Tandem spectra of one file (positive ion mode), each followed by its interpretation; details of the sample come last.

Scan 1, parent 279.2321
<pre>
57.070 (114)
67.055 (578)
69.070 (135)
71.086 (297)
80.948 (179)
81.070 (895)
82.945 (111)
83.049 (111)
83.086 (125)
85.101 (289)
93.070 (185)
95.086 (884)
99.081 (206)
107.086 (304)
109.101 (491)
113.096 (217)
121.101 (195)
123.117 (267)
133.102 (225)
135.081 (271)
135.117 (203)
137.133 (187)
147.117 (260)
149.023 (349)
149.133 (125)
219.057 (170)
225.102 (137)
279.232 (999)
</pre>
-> Assigned ions: 109.101 C8H13+, 95.086 C7H11+, 81.070 C6H9+, 67.055 C5H7+. Ion formula C18H31O2+; adduct and structure open. Likely class: Fatty Acyls. It comes off at 4.8 min.

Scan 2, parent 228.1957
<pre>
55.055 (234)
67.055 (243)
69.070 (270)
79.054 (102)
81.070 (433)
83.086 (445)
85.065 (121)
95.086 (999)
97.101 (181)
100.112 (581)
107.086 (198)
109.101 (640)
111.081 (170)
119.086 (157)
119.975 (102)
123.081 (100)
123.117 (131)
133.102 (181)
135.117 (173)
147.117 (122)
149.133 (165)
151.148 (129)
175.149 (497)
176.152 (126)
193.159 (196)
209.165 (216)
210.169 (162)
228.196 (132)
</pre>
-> Assigned ions: 109.101 C8H13+, 95.086 C7H11+. Ion formula C13H26NO2+; adduct and structure open. It comes off at 4.8 min.

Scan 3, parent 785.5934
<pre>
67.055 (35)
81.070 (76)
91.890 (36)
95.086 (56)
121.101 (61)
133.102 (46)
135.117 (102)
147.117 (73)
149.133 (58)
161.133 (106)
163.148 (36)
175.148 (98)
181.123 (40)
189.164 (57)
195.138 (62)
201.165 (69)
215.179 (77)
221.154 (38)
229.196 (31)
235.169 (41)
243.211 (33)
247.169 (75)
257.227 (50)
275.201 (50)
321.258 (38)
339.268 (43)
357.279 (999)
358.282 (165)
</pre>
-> Fragment formulas: 357.279 C24H37O2+, 175.148 C13H19+, 161.133 C12H17+, 135.117 C10H15+. Ion formula C48H81O8+; adduct and structure open. Likely class: Steroids and steroid derivatives. It comes off at 4.9 min.
Chance of each structure for C24H40O4 [2M+H]+: ChenoDeoxyCholic acid, CC(CCC(=O)O)C1CCC2C3C(O)CC4CC(O)CCC4(C)C3CCC12C (26%); Hyodeoxycholic acid, CC(CCC(=O)O)C1CCC2C3CC(O)C4CC(O)CCC4(C)C3CCC12C (20%); 1beta,3alpha-Dihydroxy-5beta-cholan-24-oic Acid, CC(CCC(=O)O)C1CCC2C3CCC4CC(O)CC(O)C4(C)C3CCC12C (6%); CC(CCC(=O)O)C1CCC2C3CCC4CC(O)CCC4(C)C3C(O)CC12C (5%); other (43%)

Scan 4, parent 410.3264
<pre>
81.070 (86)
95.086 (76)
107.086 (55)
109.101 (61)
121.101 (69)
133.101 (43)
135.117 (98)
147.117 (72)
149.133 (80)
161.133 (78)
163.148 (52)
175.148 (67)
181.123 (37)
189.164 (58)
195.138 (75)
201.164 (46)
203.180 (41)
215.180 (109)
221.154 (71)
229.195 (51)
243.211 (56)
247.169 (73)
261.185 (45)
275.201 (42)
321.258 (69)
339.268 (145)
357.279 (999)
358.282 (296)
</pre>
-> Putatively Deoxycholic acid (C24H40O4, [M+NH4]+): C1CC2C3CCC4CC(O)CCC4(C)C3CC(O)C2(C)C1C(C)CCC(=O)O The spectrum does not separate it from ChenoDeoxyCholic acid (CC(CCC(=O)O)C1CCC2C3C(O)CC4CC(O)CCC4(C)C3CCC12C). It comes off at 4.9 min.

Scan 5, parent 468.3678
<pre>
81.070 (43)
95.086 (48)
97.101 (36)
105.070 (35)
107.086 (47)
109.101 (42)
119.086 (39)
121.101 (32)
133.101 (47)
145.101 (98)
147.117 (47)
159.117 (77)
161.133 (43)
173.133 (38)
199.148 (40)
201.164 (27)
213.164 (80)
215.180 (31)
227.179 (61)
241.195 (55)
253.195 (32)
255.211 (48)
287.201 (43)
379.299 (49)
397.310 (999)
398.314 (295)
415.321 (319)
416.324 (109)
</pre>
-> Assigned ions: 415.321 C27H43O3+, 397.310 C27H41O2+, 227.179 C17H23+, 213.164 C16H21+, 159.117 C12H15+, 145.101 C11H13+. Neutral formula C27H46O5 ([M+NH4]+); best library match trihydroxycholestanoic acid, SMILES CC(CCCC(C)C1CCC2C3C(O)CC4CC(O)CCC4(C)C3CC(O)C12C)C(=O)O. No standard was run, so an isomer is possible. It comes off at 4.9 min.

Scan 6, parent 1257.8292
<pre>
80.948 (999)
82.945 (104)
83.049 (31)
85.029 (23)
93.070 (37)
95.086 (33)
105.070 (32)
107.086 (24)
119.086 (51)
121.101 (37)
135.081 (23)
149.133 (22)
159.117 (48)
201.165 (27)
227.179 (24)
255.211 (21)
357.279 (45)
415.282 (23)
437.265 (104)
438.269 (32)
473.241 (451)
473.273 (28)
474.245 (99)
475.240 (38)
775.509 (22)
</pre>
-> No confident match or formula. It comes off at 5.0 min.

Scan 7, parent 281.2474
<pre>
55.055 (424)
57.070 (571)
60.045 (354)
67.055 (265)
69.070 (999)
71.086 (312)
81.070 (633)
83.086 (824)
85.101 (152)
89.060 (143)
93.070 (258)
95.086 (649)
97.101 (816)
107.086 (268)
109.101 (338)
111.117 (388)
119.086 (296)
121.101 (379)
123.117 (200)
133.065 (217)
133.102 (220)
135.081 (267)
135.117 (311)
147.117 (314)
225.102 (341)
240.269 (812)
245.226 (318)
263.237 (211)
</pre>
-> Main product ions: 97.101 C7H13+, 95.086 C7H11+, 83.086 C6H11+, 69.070 C5H9+. Ion formula C18H33O2+; adduct and structure open. It comes off at 5.0 min.

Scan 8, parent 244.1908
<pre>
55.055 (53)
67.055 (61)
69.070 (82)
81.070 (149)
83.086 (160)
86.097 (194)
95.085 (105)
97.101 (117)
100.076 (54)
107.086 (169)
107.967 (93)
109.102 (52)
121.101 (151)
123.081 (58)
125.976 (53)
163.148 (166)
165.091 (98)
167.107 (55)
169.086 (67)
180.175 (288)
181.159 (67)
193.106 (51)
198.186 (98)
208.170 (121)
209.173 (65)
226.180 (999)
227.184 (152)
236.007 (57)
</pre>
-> Main product ions: 226.180 C13H24NO2+, 180.175 C12H22N+, 107.086 C8H11+, 86.097 C5H12N+. Ion C13H26NO3+, likely [M+H]+ of C13H25NO3; structure open. It comes off at 5.2 min.
Chance of each structure for C13H25NO3 [M+H]+: 13-amino-13-oxotridecanoic acid, NC(=O)CCCCCCCCCCCC(=O)O (in silico) (21%); other (79%)

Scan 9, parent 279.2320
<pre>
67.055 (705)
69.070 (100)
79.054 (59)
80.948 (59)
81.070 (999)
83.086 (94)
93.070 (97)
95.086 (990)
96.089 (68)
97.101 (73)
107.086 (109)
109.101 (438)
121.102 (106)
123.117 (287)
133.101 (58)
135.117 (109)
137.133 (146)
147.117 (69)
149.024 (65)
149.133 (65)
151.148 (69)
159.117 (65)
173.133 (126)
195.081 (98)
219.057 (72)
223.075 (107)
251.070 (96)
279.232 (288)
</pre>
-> Fragment formulas: 109.101 C8H13+, 95.086 C7H11+, 81.070 C6H9+, 67.055 C5H7+. Ion formula C18H31O2+; adduct and structure open. It comes off at 5.4 min.

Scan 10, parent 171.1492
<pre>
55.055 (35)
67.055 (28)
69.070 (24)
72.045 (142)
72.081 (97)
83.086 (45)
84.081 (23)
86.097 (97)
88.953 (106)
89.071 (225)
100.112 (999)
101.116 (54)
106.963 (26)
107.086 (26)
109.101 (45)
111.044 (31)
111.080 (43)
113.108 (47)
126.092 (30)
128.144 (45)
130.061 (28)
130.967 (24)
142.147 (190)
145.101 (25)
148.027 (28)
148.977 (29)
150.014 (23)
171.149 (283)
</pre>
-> Peaks explained: 100.112 C6H14N+, 89.071 C3H9N2O+, 72.081 C4H10N+, 72.045 C3H6NO+. Ion C9H19N2O+, likely [M+H]+ of C9H18N2O; structure open. It comes off at 5.4 min.
Chance of each structure for C9H18N2O [M+H]+: 3-amino-N-cyclohexylpropanamide, NCCC(=O)NC1CCCCC1 (4%); 1-Cyclohexyl-3-ethylurea, CCNC(=O)NC1CCCCC1 (4%); 2-amino-N-cyclohexylpropanamide, CC(N)C(=O)NC1CCCCC1 (3%); other (89%)

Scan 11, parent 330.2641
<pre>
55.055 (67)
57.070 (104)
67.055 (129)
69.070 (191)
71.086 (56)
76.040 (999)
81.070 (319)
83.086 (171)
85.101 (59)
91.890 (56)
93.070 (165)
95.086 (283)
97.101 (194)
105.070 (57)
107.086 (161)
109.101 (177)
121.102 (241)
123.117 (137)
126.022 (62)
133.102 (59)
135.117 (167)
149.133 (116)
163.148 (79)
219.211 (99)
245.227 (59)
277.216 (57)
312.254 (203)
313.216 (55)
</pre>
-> Main product ions: 121.102 C9H13+, 95.086 C7H11+, 81.070 C6H9+, 76.040 C2H6NO2+. Formula C18H35NO4, ion [M+H]+. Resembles 3-hydroxyhexadecanoyl glycine (CCCCCCCCCCCCCC(O)CC(=O)NCC(=O)O) but not peak for peak; possibly an isomer. The spectrum does not place double bonds or branches. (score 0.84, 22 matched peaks). It comes off at 5.5 min.

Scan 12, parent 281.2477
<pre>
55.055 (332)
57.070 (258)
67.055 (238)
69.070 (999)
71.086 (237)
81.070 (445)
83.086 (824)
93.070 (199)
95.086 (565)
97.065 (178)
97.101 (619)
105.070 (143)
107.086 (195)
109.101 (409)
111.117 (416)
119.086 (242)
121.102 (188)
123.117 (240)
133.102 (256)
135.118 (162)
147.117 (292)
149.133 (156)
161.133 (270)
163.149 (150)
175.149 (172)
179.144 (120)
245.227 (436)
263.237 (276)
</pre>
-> Peaks explained: 83.086 C6H11+, 69.070 C5H9+. Ion formula C18H33O2+; adduct and structure open. Likely class: Fatty Acyls. It comes off at 5.6 min.

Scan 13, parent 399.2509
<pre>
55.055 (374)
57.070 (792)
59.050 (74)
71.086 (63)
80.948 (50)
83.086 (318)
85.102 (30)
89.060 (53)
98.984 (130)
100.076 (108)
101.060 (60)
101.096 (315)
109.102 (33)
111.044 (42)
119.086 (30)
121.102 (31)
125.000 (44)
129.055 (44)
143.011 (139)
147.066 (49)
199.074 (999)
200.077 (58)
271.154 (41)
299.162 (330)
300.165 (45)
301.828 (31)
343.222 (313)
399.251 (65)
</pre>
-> Fragment formulas: 299.162 C12H28O6P+, 199.074 C6H16O5P+, 57.070 C4H9+, 55.055 C4H7+. Tri(butoxyethyl)phosphate, CCCCOCCOP(=O)(OCCOCCCC)OCCOCCCC; C18H39O7P, [M+H]+. No standard was run. It comes off at 5.6 min.
Chance of each structure for C18H39O7P [M+H]+: Tri(butoxyethyl)phosphate, CCCCOCCOP(=O)(OCCOCCCC)OCCOCCCC (94%); other (6%)

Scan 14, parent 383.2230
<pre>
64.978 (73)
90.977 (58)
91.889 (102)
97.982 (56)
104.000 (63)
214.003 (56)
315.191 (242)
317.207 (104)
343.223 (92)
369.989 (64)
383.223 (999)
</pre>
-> No annotation. It comes off at 5.7 min.

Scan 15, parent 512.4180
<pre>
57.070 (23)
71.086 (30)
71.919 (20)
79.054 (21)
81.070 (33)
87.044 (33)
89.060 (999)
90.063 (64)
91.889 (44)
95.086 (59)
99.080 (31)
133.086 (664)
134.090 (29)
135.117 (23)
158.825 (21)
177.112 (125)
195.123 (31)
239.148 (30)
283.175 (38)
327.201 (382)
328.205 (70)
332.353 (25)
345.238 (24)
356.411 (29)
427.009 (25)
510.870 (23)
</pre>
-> Peaks explained: 327.201 C14H31O8+, 177.112 C8H17O4+, 133.086 C6H13O3+, 89.060 C4H9O2+. Ion C26H58NO8+, likely [M+NH4]+ of C26H54O8; structure open. Likely class: Organooxygen compounds. It comes off at 5.9 min.
Chance of each structure for C26H54O8 [M+NH4]+: Dodecylheptaglycol, CCCCCCCCCCCCOCCOCCOCCOCCOCCOCCOCCO (30%); CCCCCCCCCCC(C)OCCOCCOCCOCCOCCOCCOCCO (in silico) (5%); other (65%)

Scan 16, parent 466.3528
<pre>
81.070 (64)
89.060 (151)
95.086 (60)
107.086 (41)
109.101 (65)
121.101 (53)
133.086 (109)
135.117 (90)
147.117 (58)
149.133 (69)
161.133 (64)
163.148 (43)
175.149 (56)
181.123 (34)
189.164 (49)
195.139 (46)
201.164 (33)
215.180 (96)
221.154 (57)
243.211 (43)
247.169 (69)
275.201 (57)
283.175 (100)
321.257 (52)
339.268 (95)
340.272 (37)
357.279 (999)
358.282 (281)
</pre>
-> Fragment formulas: 357.279 C24H37O2+, 339.268 C24H35O+, 215.180 C16H23+, 135.117 C10H15+. Ion C27H48NO5+, likely [M+NH4]+ of C27H44O5; structure open. Likely class: Steroids and steroid derivatives. It comes off at 5.9 min.

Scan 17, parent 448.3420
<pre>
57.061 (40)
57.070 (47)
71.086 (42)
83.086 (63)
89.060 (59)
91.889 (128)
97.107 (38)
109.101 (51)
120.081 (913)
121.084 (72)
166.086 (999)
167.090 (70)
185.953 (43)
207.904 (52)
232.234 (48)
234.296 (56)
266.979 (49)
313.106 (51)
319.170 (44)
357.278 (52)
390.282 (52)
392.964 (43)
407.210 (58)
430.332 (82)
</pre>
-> Ion formula C27H46NO4+; adduct and structure open. Likely class: Carboxylic acids and derivatives. It comes off at 6.0 min.

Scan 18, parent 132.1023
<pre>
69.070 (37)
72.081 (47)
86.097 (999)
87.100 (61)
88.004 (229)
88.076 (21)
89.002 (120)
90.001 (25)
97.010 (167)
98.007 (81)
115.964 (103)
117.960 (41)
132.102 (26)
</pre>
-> Ion C6H14NO2+, likely [M+H]+ of C6H13NO2; structure open. It comes off at 6.0 min.
Chance of each structure for C6H13NO2 [M+H]+: Leucine, CC(C)CC(N)C(=O)O (13%); Isoleucine, CCC(C)C(N)C(=O)O (6%); Norleucine, CCCCC(N)C(=O)O (4%); other (77%)

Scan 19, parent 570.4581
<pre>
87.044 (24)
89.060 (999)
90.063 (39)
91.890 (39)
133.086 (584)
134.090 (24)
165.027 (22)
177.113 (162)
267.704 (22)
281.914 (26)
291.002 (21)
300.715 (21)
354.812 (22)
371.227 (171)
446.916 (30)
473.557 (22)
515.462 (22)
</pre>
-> Assigned ions: 371.227 C16H35O9+, 133.086 C6H13O3+, 89.060 C4H9O2+. Ion C29H64NO9+, likely [M+NH4]+ of C29H60O9; structure open. Likely class: Organooxygen compounds. It comes off at 6.2 min.
Chance of each structure for C29H60O9 [M+NH4]+: CCCCCCCCCCCC(C)OCCOCCOCCOCCOCCOCCOCCOCCO (26%); CCCCCCCCCCCCCOCCOCCOCCOCCOCCOCCOCCOCCO (14%); CCCCCCCCCCC(CC)OCCOCCOCCOCCOCCOCCOCCOCCO (in silico) (4%); CCCCCCC(CCCCCC)OCCOCCOCCOCCOCCOCCOCCOCCO (in silico) (3%); other (53%)

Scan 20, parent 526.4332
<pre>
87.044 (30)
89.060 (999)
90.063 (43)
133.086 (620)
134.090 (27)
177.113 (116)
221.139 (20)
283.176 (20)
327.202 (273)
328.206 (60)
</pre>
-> Ion C27H60NO8+, likely [M+NH4]+ of C27H56O8; structure open. It comes off at 6.2 min.
Chance of each structure for C27H56O8 [M+NH4]+: CCCCCCCCCCCCCOCCOCCOCCOCCOCCOCCOCCO (19%); CCCCCCCCCCCC(C)OCCOCCOCCOCCOCCOCCOCCO (in silico) (10%); other (71%)

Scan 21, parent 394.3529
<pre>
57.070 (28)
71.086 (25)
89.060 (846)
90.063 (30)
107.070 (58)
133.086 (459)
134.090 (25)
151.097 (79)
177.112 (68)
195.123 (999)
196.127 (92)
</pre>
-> Fragments: 195.123 C8H19O5+, 151.097 C6H15O4+, 107.070 C4H11O3+. Ion C21H48NO5+, likely [M+NH4]+ of C21H44O5; structure open. It comes off at 6.3 min.
Chance of each structure for C21H44O5 [M+NH4]+: 2-[2-[2-(2-tridecoxyethoxy)ethoxy]ethoxy]ethanol, CCCCCCCCCCCCCOCCOCCOCCOCCO (13%); 2-[2-[2-(2-tridecan-7-yloxyethoxy)ethoxy]ethoxy]ethanol, CCCCCCC(CCCCCC)OCCOCCOCCOCCO (6%); CCCCCCCCCCCC(C)OCCOCCOCCOCCO (in silico) (4%); other (77%)

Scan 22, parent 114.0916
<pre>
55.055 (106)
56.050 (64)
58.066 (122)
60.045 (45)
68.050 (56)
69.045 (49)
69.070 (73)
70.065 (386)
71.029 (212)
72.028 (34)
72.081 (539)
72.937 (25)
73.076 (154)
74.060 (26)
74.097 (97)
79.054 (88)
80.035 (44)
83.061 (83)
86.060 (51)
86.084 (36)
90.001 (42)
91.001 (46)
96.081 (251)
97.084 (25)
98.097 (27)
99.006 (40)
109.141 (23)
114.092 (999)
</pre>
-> Ion formula C6H12NO+; adduct and structure open. It comes off at 6.4 min.

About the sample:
Sample origin: Homo sapiens
Mass spectrometer: Q Exactive
Preparation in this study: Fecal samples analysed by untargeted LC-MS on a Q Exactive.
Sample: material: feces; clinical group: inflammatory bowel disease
Study: IBD Stool Samples Metabolomics
